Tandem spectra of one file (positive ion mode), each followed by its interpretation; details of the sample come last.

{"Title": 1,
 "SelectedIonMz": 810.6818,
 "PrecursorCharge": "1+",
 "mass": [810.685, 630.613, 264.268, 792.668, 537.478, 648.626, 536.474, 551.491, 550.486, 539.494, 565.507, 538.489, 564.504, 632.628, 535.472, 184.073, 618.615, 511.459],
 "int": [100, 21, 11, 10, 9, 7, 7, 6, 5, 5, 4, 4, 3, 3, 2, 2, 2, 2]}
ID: HexCer 18:1;O2/24:1, C48H91NO8, [M+H]+; hexosylceramide by its class-specific fragments. Eluted at 10.3 min.
Peaks: 810.685 C48H92NO8+ precursor | 792.668 C48H90NO7+ (loss of H2O) | 648.626 C46H80O+• | 632.628 C46H80+• | 630.613 C46H78+• | 550.486 C34H64NO4+ | 535.472 C34H63O4+ | 264.268 C18H34N+

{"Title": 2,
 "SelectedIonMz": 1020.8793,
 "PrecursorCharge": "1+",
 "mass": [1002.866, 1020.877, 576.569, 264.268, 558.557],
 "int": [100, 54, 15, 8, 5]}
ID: Likely formula C62H117NO9 ([M+H]+, ion C62H118NO9+). Likely class: Sphingolipids. Eluted at 9.7 min.
Peaks: 1020.877 C62H118NO9+ precursor | 1002.866 C62H116NO8+ (loss of H2O) | 576.569 C38H74NO2+ | 264.268 C18H34N+
Possible structures for C62H117NO9 [M+H]+ (probability): CCCCCCC=CCCCCCCCCCC(=O)OC1C(OCC(NC(=O)CCCCCCCCCCCCCCCCCCC)C(O)C=CCCCCCCCCCCCCC)OC(CO)C(O)C1O (in silico) (9%) | CCCCCCCCC=CCCCCCCCC(=O)OCC1OC(OCC(NC(=O)CCCCCCCCCCCCCCCCCCC)C(O)C=CCCCCCCCCCCCCC)C(O)C(O)C1O (in silico) (5%) | something else (86%)

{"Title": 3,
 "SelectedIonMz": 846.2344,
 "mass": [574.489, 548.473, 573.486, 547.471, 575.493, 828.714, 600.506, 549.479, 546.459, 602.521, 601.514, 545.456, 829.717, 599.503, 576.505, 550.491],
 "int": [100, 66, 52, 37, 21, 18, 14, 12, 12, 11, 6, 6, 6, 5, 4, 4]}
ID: Unknown. Eluted at 10.0 min.

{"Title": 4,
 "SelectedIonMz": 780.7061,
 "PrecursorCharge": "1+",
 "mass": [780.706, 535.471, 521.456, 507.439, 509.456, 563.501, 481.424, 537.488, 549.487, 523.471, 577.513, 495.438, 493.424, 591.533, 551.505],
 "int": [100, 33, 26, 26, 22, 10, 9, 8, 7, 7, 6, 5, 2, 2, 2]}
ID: [M+NH4]+ of TG 45:1, C48H90O6 (rule-based lipid annotation). Eluted at 10.0 min.
Peaks: 780.706 C48H94NO6+ precursor | 591.533 C38H71O4+ | 563.501 C36H67O4+ | 551.505 C35H67O4+ | 549.487 C35H65O4+ | 537.488 C34H65O4+ | 535.471 C34H63O4+ | 523.471 C33H63O4+ | 521.456 C33H61O4+ | 509.456 C32H61O4+ | 507.439 C32H59O4+ | 493.424 C31H57O4+ | 481.424 C30H57O4+

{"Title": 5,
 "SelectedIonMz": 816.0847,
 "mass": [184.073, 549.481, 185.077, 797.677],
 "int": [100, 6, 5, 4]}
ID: Unassigned. Eluted at 9.9 min.

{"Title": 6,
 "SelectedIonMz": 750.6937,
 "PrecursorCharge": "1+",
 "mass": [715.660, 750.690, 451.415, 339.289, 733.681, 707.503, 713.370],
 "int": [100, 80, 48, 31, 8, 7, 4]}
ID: diacylglycerol; DG 18:1_26:1; C47H88O5; [M+NH4]+. Eluted at 9.7 min.
Peaks: 715.660 C47H87O4+ (loss of H2O + NH3) | 451.415 C29H55O3+ | 339.289 C21H39O3+

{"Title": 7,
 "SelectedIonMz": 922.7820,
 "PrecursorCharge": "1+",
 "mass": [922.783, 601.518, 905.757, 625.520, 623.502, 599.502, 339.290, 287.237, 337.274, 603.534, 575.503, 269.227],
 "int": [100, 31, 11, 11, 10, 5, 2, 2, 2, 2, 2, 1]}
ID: Level 3: TG 56:7 | C59H100O6 | [M+NH4]+. Eluted at 10.2 min.
Peaks: 922.783 C59H104NO6+ precursor | 905.757 C59H101O6+ (loss of NH3) | 625.520 C41H69O4+ | 623.502 C41H67O4+ | 603.534 C39H71O4+ | 601.518 C39H69O4+ | 599.502 C39H67O4+ | 575.503 C37H67O4+ | 339.290 C21H39O3+ | 337.274 C21H37O3+ | 287.237 C20H31O+ | 269.227 C20H29+

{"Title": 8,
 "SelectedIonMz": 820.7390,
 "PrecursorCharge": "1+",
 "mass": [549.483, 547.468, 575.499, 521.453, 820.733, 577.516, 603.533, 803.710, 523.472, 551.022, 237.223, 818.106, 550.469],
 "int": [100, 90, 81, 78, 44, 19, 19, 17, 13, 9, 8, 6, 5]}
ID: triacylglycerol; TG 48:2; C51H94O6; [M+NH4]+. Eluted at 10.1 min.
Peaks: 820.733 C51H98NO6+ precursor | 803.710 C51H95O6+ (loss of NH3) | 603.533 C39H71O4+ | 577.516 C37H69O4+ | 523.472 C33H63O4+ | 237.223 C16H29O+

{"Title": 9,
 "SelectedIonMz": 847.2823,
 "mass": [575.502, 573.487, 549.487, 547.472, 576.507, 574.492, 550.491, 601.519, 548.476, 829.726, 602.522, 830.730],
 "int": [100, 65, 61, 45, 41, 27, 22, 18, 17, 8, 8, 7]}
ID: No annotation. Eluted at 10.2 min.

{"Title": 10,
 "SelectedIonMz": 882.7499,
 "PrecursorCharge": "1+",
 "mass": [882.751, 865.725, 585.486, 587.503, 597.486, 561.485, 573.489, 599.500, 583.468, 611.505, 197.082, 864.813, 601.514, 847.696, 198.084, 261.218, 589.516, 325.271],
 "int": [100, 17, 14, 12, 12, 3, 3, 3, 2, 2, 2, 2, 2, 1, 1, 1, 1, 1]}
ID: Level 3: TG 53:6 | C56H96O6 | [M+NH4]+. Eluted at 10.0 min.
Peaks: 882.751 C56H100NO6+ precursor | 865.725 C56H97O6+ (loss of NH3) | 611.505 C40H67O4+ | 597.486 C39H65O4+ | 589.516 C38H69O4+ | 587.503 C38H67O4+ | 585.486 C38H65O4+ | 573.489 C37H65O4+ | 561.485 C36H65O4+ | 197.082 C10H13O4+

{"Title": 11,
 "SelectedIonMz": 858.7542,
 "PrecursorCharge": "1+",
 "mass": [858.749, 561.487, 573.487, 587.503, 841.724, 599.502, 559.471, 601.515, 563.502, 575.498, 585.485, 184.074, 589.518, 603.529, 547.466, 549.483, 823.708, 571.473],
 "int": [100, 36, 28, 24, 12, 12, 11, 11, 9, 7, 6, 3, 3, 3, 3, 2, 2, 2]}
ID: triacylglycerol; TG 51:4; C54H96O6; [M+NH4]+. Only the total of carbons and double bonds is known. Eluted at 10.2 min.
Peaks: 858.749 C54H100NO6+ precursor | 599.502 C39H67O4+ | 589.518 C38H69O4+ | 587.503 C38H67O4+ | 573.487 C37H65O4+ | 571.473 C37H63O4+ | 563.502 C36H67O4+ | 561.487 C36H65O4+ | 559.471 C36H63O4+

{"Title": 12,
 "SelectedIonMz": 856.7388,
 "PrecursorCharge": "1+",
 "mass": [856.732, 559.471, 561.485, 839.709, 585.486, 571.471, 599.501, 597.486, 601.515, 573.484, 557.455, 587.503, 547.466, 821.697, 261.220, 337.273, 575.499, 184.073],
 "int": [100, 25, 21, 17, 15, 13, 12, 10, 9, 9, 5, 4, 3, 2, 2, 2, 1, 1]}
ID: Level 3: TG 51:5 | C54H94O6 | [M+NH4]+. Eluted at 9.9 min.
Peaks: 856.732 C54H98NO6+ precursor | 839.709 C54H95O6+ (loss of NH3) | 599.501 C39H67O4+ | 597.486 C39H65O4+ | 587.503 C38H67O4+ | 585.486 C38H65O4+ | 571.471 C37H63O4+ | 561.485 C36H65O4+ | 559.471 C36H63O4+ | 557.455 C36H61O4+ | 337.273 C21H37O3+ | 261.220 C18H29O+

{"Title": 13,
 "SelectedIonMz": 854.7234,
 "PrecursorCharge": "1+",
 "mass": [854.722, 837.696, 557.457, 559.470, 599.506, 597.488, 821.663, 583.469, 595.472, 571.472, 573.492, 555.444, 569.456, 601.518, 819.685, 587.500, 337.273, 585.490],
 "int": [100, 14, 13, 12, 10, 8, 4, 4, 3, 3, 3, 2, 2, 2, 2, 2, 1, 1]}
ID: [M+NH4]+ of TG 51:6, C54H92O6 (rule-based lipid annotation). Eluted at 9.7 min.
Peaks: 854.722 C54H96NO6+ precursor | 837.696 C54H93O6+ (loss of NH3) | 819.685 C54H91O5+ (loss of H2O + NH3) | 601.518 C39H69O4+ | 599.506 C39H67O4+ | 597.488 C39H65O4+ | 595.472 C39H63O4+ | 585.490 C38H65O4+ | 583.469 C38H63O4+ | 573.492 C37H65O4+ | 571.472 C37H63O4+ | 569.456 C37H61O4+ | 559.470 C36H63O4+ | 557.457 C36H61O4+ | 555.444 C36H59O4+ | 337.273 C21H37O3+

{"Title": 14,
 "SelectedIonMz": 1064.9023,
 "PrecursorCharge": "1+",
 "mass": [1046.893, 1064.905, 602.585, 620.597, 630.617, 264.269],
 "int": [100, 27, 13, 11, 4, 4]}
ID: Likely formula C64H121NO10 ([M+H]+, ion C64H122NO10+). Eluted at 9.9 min.
Peaks: 1064.905 C64H122NO10+ precursor | 1046.893 C64H120NO9+ (loss of H2O) | 630.617 C42H80NO2+ | 620.597 C40H78NO3+ | 602.585 C40H76NO2+ | 264.269 C18H34N+
Possible structures for C64H121NO10 [M+H]+ (probability): CCCCCCC=CCCCCCCCCCC(=O)OC1C(OCC(NC(=O)C(O)CCCCCCCCCCCCCCCCCCCC)C(O)C=CCCCCCCCCCCCCC)OC(CO)C(O)C1O (29%) | something else (71%)

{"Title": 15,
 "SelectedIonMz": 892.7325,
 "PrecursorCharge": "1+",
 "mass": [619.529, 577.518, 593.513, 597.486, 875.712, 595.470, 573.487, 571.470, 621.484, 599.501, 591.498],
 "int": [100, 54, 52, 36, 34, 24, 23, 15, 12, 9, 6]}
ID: [M+NH4]+ of TG 54:8, C57H94O6 (rule-based lipid annotation). Eluted at 9.8 min.
Peaks: 875.712 C57H95O6+ (loss of NH3) | 619.529 C39H71O5+ | 599.501 C39H67O4+ | 597.486 C39H65O4+ | 595.470 C39H63O4+ | 593.513 C37H69O5+ | 591.498 C37H67O5+ | 577.518 C37H69O4+ | 573.487 C37H65O4+ | 571.470 C37H63O4+

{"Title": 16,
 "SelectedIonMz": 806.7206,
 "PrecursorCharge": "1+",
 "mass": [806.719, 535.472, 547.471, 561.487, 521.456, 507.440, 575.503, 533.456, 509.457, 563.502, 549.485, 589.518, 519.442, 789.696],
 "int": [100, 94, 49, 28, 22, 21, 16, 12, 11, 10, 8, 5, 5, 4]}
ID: triacylglycerol; TG 47:2; C50H92O6; [M+NH4]+. Eluted at 10.0 min.
Peaks: 806.719 C50H96NO6+ precursor | 789.696 C50H93O6+ (loss of NH3) | 589.518 C38H69O4+ | 575.503 C37H67O4+ | 563.502 C36H67O4+ | 561.487 C36H65O4+ | 549.485 C35H65O4+ | 547.471 C35H63O4+ | 535.472 C34H63O4+ | 533.456 C34H61O4+ | 521.456 C33H61O4+ | 519.442 C33H59O4+ | 509.457 C32H61O4+ | 507.440 C32H59O4+

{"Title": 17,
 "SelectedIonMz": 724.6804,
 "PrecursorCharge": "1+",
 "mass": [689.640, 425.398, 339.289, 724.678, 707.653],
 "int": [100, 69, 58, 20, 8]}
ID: DG 18:1_24:0, C45H86O5, [M+NH4]+; diacylglycerol by its class-specific fragments. Eluted at 9.7 min.
Peaks: 724.678 C45H90NO5+ precursor | 707.653 C45H87O5+ (loss of NH3) | 425.398 C27H53O3+ | 339.289 C21H39O3+

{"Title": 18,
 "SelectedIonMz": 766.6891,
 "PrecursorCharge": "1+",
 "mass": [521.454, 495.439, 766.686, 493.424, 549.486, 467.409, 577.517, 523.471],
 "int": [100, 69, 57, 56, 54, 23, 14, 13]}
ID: Lipid: TG 44:1 (C47H88O6, [M+NH4]+). Eluted at 9.8 min.
Peaks: 766.686 C47H92NO6+ precursor | 577.517 C37H69O4+ | 549.486 C35H65O4+ | 523.471 C33H63O4+ | 521.454 C33H61O4+ | 495.439 C31H59O4+ | 493.424 C31H57O4+ | 467.409 C29H55O4+

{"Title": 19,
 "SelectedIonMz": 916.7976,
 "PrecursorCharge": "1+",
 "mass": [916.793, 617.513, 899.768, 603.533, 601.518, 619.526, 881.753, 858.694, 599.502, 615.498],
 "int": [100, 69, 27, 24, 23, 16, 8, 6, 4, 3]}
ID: Likely formula C57H102O7 ([M+NH4]+, ion C57H106NO7+). Eluted at 9.7 min.
Peaks: 916.793 C57H106NO7+ precursor | 899.768 C57H103O7+ (loss of NH3) | 617.513 C39H69O5+ | 615.498 C39H67O5+ | 603.533 C39H71O4+ | 601.518 C39H69O4+ | 599.502 C39H67O4+

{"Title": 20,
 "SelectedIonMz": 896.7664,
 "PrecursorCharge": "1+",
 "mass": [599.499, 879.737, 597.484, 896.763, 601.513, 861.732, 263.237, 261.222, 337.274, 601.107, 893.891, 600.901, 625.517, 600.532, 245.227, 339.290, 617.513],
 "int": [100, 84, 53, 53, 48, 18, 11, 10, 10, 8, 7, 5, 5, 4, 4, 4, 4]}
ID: Formula only (level 4): ion C57H102NO6+; adduct uncertain. Eluted at 10.1 min.
Peaks: 896.763 C57H102NO6+ precursor | 861.732 C57H97O5+ (loss of H2O + NH3) | 625.517 C41H69O4+ | 617.513 C39H69O5+ | 339.290 C21H39O3+ | 337.274 C21H37O3+ | 263.237 C18H31O+ | 261.222 C18H29O+ | 245.227 C18H29+

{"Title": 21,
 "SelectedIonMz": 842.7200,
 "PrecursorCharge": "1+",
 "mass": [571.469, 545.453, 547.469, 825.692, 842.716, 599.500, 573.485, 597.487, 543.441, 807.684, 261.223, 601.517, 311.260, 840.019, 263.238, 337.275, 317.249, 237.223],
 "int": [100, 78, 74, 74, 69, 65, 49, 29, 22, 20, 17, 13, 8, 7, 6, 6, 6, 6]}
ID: Level 4: C53H96NO6+. Eluted at 9.8 min.
Peaks: 842.716 C53H96NO6+ precursor | 807.684 C53H91O5+ (loss of H2O + NH3) | 601.517 C39H69O4+ | 597.487 C39H65O4+ | 573.485 C37H65O4+ | 543.441 C35H59O4+ | 337.275 C21H37O3+ | 317.249 C21H33O2+ | 311.260 C19H35O3+ | 263.238 C18H31O+ | 261.223 C18H29O+ | 237.223 C16H29O+

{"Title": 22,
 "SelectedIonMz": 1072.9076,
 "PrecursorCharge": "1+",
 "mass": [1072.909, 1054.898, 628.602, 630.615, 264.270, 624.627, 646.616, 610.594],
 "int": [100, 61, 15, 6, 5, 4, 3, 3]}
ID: [M+H]+ of HexCer 60:5;O3, C66H121NO9. Eluted at 9.8 min.
Peaks: 1072.909 C66H122NO9+ precursor | 1054.898 C66H120NO8+ (loss of H2O) | 646.616 C42H80NO3+ | 624.627 C40H82NO3+ | 610.594 C42H76NO+ | 264.270 C18H34N+

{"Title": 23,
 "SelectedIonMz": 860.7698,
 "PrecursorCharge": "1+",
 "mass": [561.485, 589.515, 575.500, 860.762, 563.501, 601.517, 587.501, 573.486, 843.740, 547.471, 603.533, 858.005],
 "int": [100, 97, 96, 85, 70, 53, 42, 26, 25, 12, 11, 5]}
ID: triacylglycerol; TG 51:3; C54H98O6; [M+NH4]+. Eluted at 10.3 min.
Peaks: 843.740 C54H99O6+ (loss of NH3) | 603.533 C39H71O4+ | 601.517 C39H69O4+ | 587.501 C38H67O4+ | 573.486 C37H65O4+ | 547.471 C35H63O4+

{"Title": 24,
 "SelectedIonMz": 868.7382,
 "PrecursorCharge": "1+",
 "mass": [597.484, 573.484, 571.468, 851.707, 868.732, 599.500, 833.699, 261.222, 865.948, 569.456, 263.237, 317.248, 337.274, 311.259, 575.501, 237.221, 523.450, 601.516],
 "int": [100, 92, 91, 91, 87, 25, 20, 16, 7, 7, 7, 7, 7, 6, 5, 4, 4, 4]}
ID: Formula only (level 4): ion C55H98NO6+; adduct uncertain. Eluted at 9.8 min.
Peaks: 868.732 C55H98NO6+ precursor | 833.699 C55H93O5+ (loss of H2O + NH3) | 601.516 C39H69O4+ | 575.501 C37H67O4+ | 569.456 C37H61O4+ | 523.450 C36H59O2+ | 337.274 C21H37O3+ | 317.248 C21H33O2+ | 311.259 C19H35O3+ | 263.237 C18H31O+ | 261.222 C18H29O+ | 237.221 C16H29O+

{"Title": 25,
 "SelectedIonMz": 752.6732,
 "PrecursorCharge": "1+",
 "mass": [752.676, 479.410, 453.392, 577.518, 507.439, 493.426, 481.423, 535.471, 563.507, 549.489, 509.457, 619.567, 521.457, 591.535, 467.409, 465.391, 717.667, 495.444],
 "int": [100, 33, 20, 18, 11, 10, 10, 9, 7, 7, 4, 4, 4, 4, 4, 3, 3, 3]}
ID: Level 3: TG 43:1 | C46H86O6 | [M+NH4]+. Eluted at 9.7 min.
Peaks: 752.676 C46H90NO6+ precursor | 619.567 C40H75O4+ | 591.535 C38H71O4+ | 577.518 C37H69O4+ | 563.507 C36H67O4+ | 549.489 C35H65O4+ | 535.471 C34H63O4+ | 521.457 C33H61O4+ | 509.457 C32H61O4+ | 507.439 C32H59O4+ | 495.444 C31H59O4+ | 493.426 C31H57O4+ | 481.423 C30H57O4+ | 479.410 C30H55O4+ | 467.409 C29H55O4+ | 453.392 C28H53O4+

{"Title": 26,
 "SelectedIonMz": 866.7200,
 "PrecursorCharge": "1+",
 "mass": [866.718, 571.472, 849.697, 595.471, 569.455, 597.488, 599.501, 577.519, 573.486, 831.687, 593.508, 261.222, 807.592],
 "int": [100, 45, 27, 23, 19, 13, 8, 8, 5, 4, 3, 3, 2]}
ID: Level 3: TG 52:7 | C55H92O6 | [M+NH4]+. Eluted at 9.6 min.
Peaks: 866.718 C55H96NO6+ precursor | 849.697 C55H93O6+ (loss of NH3) | 831.687 C55H91O5+ (loss of H2O + NH3) | 599.501 C39H67O4+ | 597.488 C39H65O4+ | 595.471 C39H63O4+ | 577.519 C37H69O4+ | 573.486 C37H65O4+ | 571.472 C37H63O4+ | 569.455 C37H61O4+ | 261.222 C18H29O+

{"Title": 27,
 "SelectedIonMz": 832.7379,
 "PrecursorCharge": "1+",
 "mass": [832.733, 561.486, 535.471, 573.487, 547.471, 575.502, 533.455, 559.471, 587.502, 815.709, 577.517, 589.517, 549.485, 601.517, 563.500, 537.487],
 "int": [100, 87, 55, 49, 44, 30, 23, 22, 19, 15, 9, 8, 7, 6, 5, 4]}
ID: triacylglycerol; TG 49:3; C52H94O6; [M+NH4]+. Eluted at 10.1 min.
Peaks: 832.733 C52H98NO6+ precursor | 815.709 C52H95O6+ (loss of NH3) | 601.517 C39H69O4+ | 589.517 C38H69O4+ | 587.502 C38H67O4+ | 577.517 C37H69O4+ | 575.502 C37H67O4+ | 573.487 C37H65O4+ | 561.486 C36H65O4+ | 559.471 C36H63O4+ | 547.471 C35H63O4+ | 537.487 C34H65O4+ | 535.471 C34H63O4+ | 533.455 C34H61O4+

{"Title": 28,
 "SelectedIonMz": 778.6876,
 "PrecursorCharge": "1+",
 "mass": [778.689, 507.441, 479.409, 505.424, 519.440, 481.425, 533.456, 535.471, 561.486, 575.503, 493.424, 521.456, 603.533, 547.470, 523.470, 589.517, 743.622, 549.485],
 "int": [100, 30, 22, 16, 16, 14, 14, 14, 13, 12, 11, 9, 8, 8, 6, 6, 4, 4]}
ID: Level 3: TG 45:2 | C48H88O6 | [M+NH4]+. Eluted at 9.8 min.
Peaks: 778.689 C48H92NO6+ precursor | 603.533 C39H71O4+ | 589.517 C38H69O4+ | 575.503 C37H67O4+ | 561.486 C36H65O4+ | 547.470 C35H63O4+ | 535.471 C34H63O4+ | 533.456 C34H61O4+ | 523.470 C33H63O4+ | 521.456 C33H61O4+ | 519.440 C33H59O4+ | 507.441 C32H59O4+ | 505.424 C32H57O4+ | 493.424 C31H57O4+ | 481.425 C30H57O4+ | 479.409 C30H55O4+

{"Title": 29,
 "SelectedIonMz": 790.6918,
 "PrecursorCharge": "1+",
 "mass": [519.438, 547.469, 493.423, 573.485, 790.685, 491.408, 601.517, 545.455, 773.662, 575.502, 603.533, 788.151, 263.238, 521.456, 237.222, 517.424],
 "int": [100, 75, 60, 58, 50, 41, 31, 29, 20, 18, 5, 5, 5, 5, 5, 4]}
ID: Level 3: TG 46:3 | C49H88O6 | [M+NH4]+. Eluted at 9.6 min.
Peaks: 790.685 C49H92NO6+ precursor | 773.662 C49H89O6+ (loss of NH3) | 603.533 C39H71O4+ | 601.517 C39H69O4+ | 575.502 C37H67O4+ | 545.455 C35H61O4+ | 521.456 C33H61O4+ | 517.424 C33H57O4+ | 491.408 C31H55O4+ | 263.238 C18H31O+ | 237.222 C16H29O+

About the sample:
Source: Mus musculus
Method: QTOF positive mode
Material: sciatic nerve
Time: 36 weeks of age
Strain: BKS (C57BLKS/J)
Genotype: db/+ heterozygote
Treatment: control diet
Title: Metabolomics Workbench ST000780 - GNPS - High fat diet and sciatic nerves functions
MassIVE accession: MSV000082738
